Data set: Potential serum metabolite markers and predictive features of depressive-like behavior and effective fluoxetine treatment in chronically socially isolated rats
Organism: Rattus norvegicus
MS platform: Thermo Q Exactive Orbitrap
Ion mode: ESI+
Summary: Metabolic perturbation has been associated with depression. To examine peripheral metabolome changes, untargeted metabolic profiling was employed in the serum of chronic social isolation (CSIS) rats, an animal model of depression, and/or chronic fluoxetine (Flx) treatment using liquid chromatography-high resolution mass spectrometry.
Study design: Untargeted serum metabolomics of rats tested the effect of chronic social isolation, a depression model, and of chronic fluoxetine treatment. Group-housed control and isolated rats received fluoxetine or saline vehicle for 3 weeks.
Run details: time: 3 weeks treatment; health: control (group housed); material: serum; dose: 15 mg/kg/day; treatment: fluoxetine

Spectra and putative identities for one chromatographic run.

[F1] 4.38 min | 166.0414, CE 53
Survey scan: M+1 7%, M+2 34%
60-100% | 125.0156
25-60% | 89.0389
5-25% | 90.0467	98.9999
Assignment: The ion is C9H9ClN+. Likely class: Benzene and substituted derivatives. Confidence 0.99.
Annotated peaks: 89.0389 C7H5+ (C2H4ClN lost) | 90.0467 C7H6+• | 98.9999 C5H4Cl+ (C4H5N lost) | 125.0156 C7H6Cl+ (C2H3N lost)

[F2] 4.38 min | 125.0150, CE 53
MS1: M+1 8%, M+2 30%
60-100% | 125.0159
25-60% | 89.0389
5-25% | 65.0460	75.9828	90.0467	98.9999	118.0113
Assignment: The ion is C7H6Cl+. Confidence 0.98.
Annotated peaks: 89.0389 C7H5+ (HCl lost) | 90.0467 C7H6+• | 98.9999 C5H4Cl+ (C2H2 lost) | 125.0159 precursor

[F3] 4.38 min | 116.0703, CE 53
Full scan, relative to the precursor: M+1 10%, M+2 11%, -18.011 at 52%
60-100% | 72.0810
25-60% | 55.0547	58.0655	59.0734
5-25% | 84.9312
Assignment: The ion is C5H10NO2+. Confidence 1.00.
Annotated peaks: 55.0547 C4H7+ (CH3NO2 lost) | 58.0655 C3H8N+ (C2H2O2 lost) | 72.0810 C4H10N+ (CO2 lost)

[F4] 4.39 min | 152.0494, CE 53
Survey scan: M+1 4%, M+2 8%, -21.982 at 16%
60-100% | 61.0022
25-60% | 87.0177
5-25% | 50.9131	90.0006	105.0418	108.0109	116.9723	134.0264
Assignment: Unassigned.

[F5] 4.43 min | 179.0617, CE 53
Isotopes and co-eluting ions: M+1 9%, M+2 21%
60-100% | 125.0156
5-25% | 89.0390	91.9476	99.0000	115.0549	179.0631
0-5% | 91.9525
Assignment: The ion is C11H12Cl+. Likely class: Benzene and substituted derivatives. Confidence 0.99.
Annotated peaks: 89.0390 C7H5+ (C4H7Cl lost) | 99.0000 C5H4Cl+ (C6H8 lost) | 115.0549 C9H7+ (C2H5Cl lost) | 125.0156 C7H6Cl+ (C4H6 lost) | 179.0631 precursor

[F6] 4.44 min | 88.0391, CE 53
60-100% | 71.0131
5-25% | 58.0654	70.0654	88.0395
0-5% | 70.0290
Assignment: The ion is C3H6NO2+. Confidence 1.00.
Annotated peaks: 70.0290 C3H4NO+ (H2O lost) | 71.0131 C3H3O2+ (NH3 lost) | 88.0395 precursor

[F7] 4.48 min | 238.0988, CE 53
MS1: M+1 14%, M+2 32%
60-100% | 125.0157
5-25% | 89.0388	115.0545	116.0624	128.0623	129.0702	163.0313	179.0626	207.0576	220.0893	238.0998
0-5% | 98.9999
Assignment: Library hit: Ketamine; C13H16ClNO; [M+H]+; C1CCCC(=O)C1(NC)c1ccccc1Cl.
Annotated peaks: 89.0388 C7H5+ | 98.9999 C5H4Cl+ | 115.0545 C9H7+ | 125.0157 C7H6Cl+ chlorobenzyl | 129.0702 C10H9+ | 163.0313 C10H8Cl+ (C3H9NO lost) | 238.0998 precursor

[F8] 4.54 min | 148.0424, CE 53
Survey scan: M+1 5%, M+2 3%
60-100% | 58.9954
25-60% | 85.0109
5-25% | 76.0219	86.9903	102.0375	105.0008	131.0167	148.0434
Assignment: The ion is C5H10NO2S+. Likely class: Carboxylic acids and derivatives. Confidence 1.00.
Annotated peaks: 58.9954 C2H3S+ (C3H7NO2 lost) | 76.0219 C2H6NS+ (C3H4O2 lost) | 85.0109 C4H5S+ (CH5NO2 lost) | 86.9903 C3H3OS+ (C2H7NO lost) | 102.0375 C4H8NS+ (CH2O2 lost) | 105.0008 C3H5O2S+ (C2H5N lost) | 131.0167 C5H7O2S+ (NH3 lost) | 148.0434 precursor

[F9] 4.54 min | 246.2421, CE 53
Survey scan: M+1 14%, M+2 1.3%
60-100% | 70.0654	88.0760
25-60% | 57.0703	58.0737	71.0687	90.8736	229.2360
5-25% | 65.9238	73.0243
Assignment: The ion is C14H32NO2+. Confidence 1.00.
Annotated peaks: 57.0703 C4H9+

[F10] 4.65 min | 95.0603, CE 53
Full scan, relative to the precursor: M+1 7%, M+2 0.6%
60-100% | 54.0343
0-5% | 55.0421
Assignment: The ion is C5H7N2+. Possibly formed in the source. Confidence 0.97.
Annotated peaks: 54.0343 C3H4N+ (C2H3N lost)

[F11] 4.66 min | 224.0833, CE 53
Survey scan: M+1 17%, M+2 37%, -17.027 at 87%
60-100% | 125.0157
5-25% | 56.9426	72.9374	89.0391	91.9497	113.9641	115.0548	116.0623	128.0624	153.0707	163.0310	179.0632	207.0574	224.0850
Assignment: The ion is C12H15ClNO+. Likely class: Benzene and substituted derivatives. Confidence 1.00.
Annotated peaks: 89.0391 C7H5+ | 115.0548 C9H7+ | 125.0157 C7H6Cl+ (C5H9NO lost) | 163.0310 C10H8Cl+ (C2H7NO lost) | 179.0632 C11H12Cl+ (CH3NO lost) | 207.0574 C12H12ClO+ (NH3 lost) | 224.0850 precursor

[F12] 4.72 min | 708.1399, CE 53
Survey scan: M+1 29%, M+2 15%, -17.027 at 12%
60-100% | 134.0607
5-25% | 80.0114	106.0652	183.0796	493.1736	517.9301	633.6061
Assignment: Not annotated.

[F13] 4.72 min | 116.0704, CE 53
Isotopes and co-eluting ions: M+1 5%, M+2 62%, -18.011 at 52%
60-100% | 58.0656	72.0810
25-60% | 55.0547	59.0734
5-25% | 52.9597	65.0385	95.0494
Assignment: The ion is C5H10NO2+. Possibly formed in the source. Confidence 0.98.
Annotated peaks: 55.0547 C4H7+ (CH3NO2 lost) | 58.0656 C3H8N+ (C2H2O2 lost) | 72.0810 C4H10N+ (CO2 lost)

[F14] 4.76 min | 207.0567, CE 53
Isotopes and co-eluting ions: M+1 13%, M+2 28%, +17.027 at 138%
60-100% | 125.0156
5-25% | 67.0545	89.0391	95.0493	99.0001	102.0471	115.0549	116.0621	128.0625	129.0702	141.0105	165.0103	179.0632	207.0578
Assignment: The ion is C12H12ClO+. Confidence 0.99.
Annotated peaks: 67.0545 C5H7+ | 89.0391 C7H5+ | 95.0493 C6H7O+ | 99.0001 C5H4Cl+ | 115.0549 C9H7+ (C3H5ClO lost) | 125.0156 C7H6Cl+ (C5H6O lost) | 129.0702 C10H9+ (C2H3ClO lost) | 141.0105 C7H6ClO+ (C5H6 lost) | 165.0103 C9H6ClO+ (C3H6 lost) | 179.0632 C11H12Cl+ (CO lost) | 207.0578 precursor
Ranked candidates for C12H13ClO2 [M+H-H2O]+: 2-(2-chlorophenyl)-2-hydroxycyclohexan-1-one, O=C1CCCCC1(O)c1ccccc1Cl, p=0.15 | something else, p=0.85

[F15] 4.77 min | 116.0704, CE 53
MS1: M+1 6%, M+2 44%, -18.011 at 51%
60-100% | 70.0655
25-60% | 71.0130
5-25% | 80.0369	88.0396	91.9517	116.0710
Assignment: The ion is C5H10NO2+. Likely class: Carboxylic acids and derivatives. Possibly formed in the source. Confidence 1.00.
Annotated peaks: 70.0655 C4H8N+ (CH2O2 lost) | 71.0130 C3H3O2+ (C2H7N lost) | 88.0396 C3H6NO2+ (C2H4 lost) | 116.0710 precursor

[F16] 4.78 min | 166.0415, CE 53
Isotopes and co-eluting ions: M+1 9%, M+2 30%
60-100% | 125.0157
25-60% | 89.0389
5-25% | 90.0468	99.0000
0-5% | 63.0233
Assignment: The ion is C9H9ClN+. Likely class: Benzene and substituted derivatives. Confidence 0.99.
Annotated peaks: 63.0233 C5H3+ | 89.0389 C7H5+ (C2H4ClN lost) | 90.0468 C7H6+• | 99.0000 C5H4Cl+ (C4H5N lost) | 125.0157 C7H6Cl+ (C2H3N lost)

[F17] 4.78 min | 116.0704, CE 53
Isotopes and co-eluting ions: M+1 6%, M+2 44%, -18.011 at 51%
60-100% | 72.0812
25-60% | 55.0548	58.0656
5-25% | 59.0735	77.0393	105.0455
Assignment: The ion is C5H10NO2+. Confidence 1.00.
Annotated peaks: 55.0548 C4H7+ (CH3NO2 lost) | 58.0656 C3H8N+ (C2H2O2 lost) | 72.0812 C4H10N+ (CO2 lost)

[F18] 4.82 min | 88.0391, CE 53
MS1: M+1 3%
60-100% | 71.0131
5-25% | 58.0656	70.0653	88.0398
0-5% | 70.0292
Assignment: The ion is C3H6NO2+. Confidence 1.00.
Annotated peaks: 70.0292 C3H4NO+ (H2O lost) | 71.0131 C3H3O2+ (NH3 lost) | 88.0398 precursor

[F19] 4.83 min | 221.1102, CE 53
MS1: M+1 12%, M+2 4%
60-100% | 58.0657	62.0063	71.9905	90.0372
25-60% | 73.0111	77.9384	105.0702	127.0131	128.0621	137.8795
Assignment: C12H16N2S, seen as [M+H]+; assigned to Xylazine, Cc1cccc(C)c1NC1=NCCCS1. Likely class: Benzene and substituted derivatives. Confidence 0.99.
Annotated peaks: 58.0657 C3H8N+ | 62.0063 CH4NS+ | 71.9905 C2H2NS+ | 73.0111 C3H5S+ | 90.0372 C3H8NS+ | 105.0702 C8H9+ | 128.0621 C10H8+•
Ranked candidates for C12H16N2S [M+H]+: Xylazine, Cc1cccc(C)c1NC1=NCCCS1, p=0.99 | something else, p=0.01

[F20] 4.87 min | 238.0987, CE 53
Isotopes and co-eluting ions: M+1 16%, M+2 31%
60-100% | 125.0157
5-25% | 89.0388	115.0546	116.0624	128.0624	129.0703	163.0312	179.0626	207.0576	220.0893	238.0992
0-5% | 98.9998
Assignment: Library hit: Ketamine; C13H16ClNO; [M+H]+; CNC1(c2ccccc2Cl)CCCCC1=O. Isomers are not excluded.
Annotated peaks: 89.0388 C7H5+ | 98.9998 C5H4Cl+ | 115.0546 C9H7+ | 125.0157 C7H6Cl+ chlorobenzyl | 128.0624 C10H8+• | 129.0703 C10H9+ | 163.0312 C10H8Cl+ (C3H9NO lost) | 238.0992 precursor

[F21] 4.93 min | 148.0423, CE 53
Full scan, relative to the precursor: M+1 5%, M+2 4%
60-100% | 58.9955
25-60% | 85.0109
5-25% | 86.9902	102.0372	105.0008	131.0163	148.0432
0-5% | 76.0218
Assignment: The ion is C5H10NO2S+. Likely class: Carboxylic acids and derivatives. Confidence 1.00.
Annotated peaks: 58.9955 C2H3S+ (C3H7NO2 lost) | 76.0218 C2H6NS+ (C3H4O2 lost) | 85.0109 C4H5S+ (CH5NO2 lost) | 86.9902 C3H3OS+ (C2H7NO lost) | 102.0372 C4H8NS+ (CH2O2 lost) | 105.0008 C3H5O2S+ (C2H5N lost) | 131.0163 C5H7O2S+ (NH3 lost) | 148.0432 precursor

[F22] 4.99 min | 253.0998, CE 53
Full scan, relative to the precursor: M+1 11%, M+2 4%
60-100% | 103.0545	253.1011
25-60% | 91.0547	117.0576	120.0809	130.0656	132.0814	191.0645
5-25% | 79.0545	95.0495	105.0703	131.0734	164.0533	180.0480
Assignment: Ion C12H17N2O2S+, likely [M+H]+ of C12H16N2O2S; structure open. Confidence 0.91.
Annotated peaks: 79.0545 C6H7+ | 91.0547 C7H7+ | 95.0495 C6H7O+ | 103.0545 C8H7+ | 105.0703 C8H9+ | 117.0576 C8H7N+• | 120.0809 C8H10N+ | 130.0656 C9H8N+ | 131.0734 C9H9N+• | 132.0814 C9H10N+ | 164.0533 C9H10NS+ (C3H7NO2 lost) | 180.0480 C9H10NOS+ (C3H7NO lost) | 191.0645 C10H11N2S+ (C2H6O2 lost) | 253.1011 precursor

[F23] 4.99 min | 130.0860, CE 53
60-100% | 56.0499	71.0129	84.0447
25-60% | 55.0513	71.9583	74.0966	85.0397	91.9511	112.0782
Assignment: The ion is C6H12NO2+. Confidence 0.98.
Annotated peaks: 56.0499 C3H6N+ (C3H6O2 lost) | 71.0129 C3H3O2+ (C3H9N lost) | 74.0966 C4H12N+ (C2O2 lost) | 84.0447 C4H6NO+ (C2H6O lost)
Ranked candidates for C6H11NO2 [M+H]+: Isonipecotic acid, O=C(O)C1CCNCC1, p=0.11 | something else, p=0.89

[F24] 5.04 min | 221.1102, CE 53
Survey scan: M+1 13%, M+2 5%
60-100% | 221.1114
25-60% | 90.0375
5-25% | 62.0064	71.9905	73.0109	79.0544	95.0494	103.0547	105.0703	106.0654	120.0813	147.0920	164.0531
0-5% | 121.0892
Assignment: C12H16N2S, seen as [M+H]+. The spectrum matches Xylazine, Cc1cccc(C)c1NC1=NCCCS1 (MSI level 2). (Benzene and substituted derivatives).
Annotated peaks: 62.0064 CH4NS+ | 71.9905 C2H2NS+ | 73.0109 C3H5S+ | 90.0375 C3H8NS+ | 103.0547 C8H7+ | 105.0703 C8H9+ | 106.0654 C7H8N+ | 120.0813 C8H10N+ | 121.0892 C8H11N+• | 147.0920 C9H11N2+ (C3H6S lost) | 164.0531 C9H10NS+ (C3H7N lost) | 221.1114 precursor

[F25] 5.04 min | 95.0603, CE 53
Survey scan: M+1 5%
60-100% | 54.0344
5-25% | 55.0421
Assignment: The ion is C5H7N2+. Confidence 0.97.
Annotated peaks: 54.0344 C3H4N+ (C2H3N lost)

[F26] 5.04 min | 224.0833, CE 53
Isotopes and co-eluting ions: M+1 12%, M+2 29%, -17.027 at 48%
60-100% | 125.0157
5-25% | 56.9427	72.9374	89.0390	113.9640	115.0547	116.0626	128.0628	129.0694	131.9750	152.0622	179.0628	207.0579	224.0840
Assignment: The ion is C12H15ClNO+. Likely class: Benzene and substituted derivatives. Confidence 1.00.
Annotated peaks: 89.0390 C7H5+ | 115.0547 C9H7+ | 116.0626 C9H8+• | 125.0157 C7H6Cl+ (C5H9NO lost) | 128.0628 C10H8+• | 129.0694 C10H9+ (C2H6ClNO lost) | 179.0628 C11H12Cl+ (CH3NO lost) | 207.0579 C12H12ClO+ (NH3 lost) | 224.0840 precursor

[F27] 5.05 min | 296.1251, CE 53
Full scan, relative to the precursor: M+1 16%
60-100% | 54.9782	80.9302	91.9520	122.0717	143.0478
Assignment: Unassigned.

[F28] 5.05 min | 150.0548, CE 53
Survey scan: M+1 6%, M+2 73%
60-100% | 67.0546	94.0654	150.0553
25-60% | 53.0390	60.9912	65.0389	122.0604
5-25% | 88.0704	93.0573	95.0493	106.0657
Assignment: The ion is C8H8NO2+. Confidence 1.00.
Annotated peaks: 53.0390 C4H5+ (C4H3NO2 lost) | 65.0389 C5H5+ (C3H3NO2 lost) | 67.0546 C5H7+ (C3HNO2 lost) | 93.0573 C6H7N+• | 94.0654 C6H8N+ (C2O2 lost) | 95.0493 C6H7O+ (C2HNO lost) | 106.0657 C7H8N+ (CO2 lost) | 122.0604 C7H8NO+ (CO lost) | 150.0553 precursor

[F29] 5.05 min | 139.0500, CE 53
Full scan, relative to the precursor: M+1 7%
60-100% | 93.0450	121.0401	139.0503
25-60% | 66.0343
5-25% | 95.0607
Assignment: Ion C6H7N2O2+, likely [M+H]+ of C6H6N2O2; structure open. Confidence 0.99.
Annotated peaks: 66.0343 C4H4N+ (C2H3NO2 lost) | 93.0450 C5H5N2+ (CH2O2 lost) | 95.0607 C5H7N2+ (CO2 lost) | 121.0401 C6H5N2O+ (H2O lost) | 139.0503 precursor
Ranked candidates for C6H6N2O2 [M+H]+: Urocanic acid, O=C(O)C=Cc1cnc[nH]1, p=0.28 | 2-aminonicotinic acid, Nc1ncccc1C(=O)O, p=0.09 | something else, p=0.63

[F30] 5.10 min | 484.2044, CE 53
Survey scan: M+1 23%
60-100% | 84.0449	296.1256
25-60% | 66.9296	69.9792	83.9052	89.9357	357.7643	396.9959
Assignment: No annotation.

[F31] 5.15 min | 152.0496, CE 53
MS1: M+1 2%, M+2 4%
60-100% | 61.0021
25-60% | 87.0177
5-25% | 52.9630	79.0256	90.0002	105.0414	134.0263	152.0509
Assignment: No annotation.

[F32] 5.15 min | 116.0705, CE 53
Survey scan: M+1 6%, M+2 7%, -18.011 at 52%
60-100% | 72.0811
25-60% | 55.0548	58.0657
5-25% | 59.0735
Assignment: The ion is C5H10NO2+. Confidence 1.00.
Annotated peaks: 55.0548 C4H7+ (CH3NO2 lost) | 58.0657 C3H8N+ (C2H2O2 lost) | 72.0811 C4H10N+ (CO2 lost)

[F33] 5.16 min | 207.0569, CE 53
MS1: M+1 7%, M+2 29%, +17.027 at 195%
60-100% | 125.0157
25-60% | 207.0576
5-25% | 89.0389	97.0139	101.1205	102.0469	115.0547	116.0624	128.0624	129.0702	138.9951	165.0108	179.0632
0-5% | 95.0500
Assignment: The ion is C12H12ClO+. Confidence 0.99.
Annotated peaks: 89.0389 C7H5+ | 95.0500 C6H7O+ | 115.0547 C9H7+ (C3H5ClO lost) | 116.0624 C9H8+• | 125.0157 C7H6Cl+ (C5H6O lost) | 128.0624 C10H8+• | 129.0702 C10H9+ (C2H3ClO lost) | 138.9951 C7H4ClO+ (C5H8 lost) | 165.0108 C9H6ClO+ (C3H6 lost) | 179.0632 C11H12Cl+ (CO lost) | 207.0576 precursor
Ranked candidates for C12H13ClO2 [M+H-H2O]+: 2-(2-chlorophenyl)-2-hydroxycyclohexan-1-one, O=C1CCCCC1(O)c1ccccc1Cl, p=0.15 | something else, p=0.85
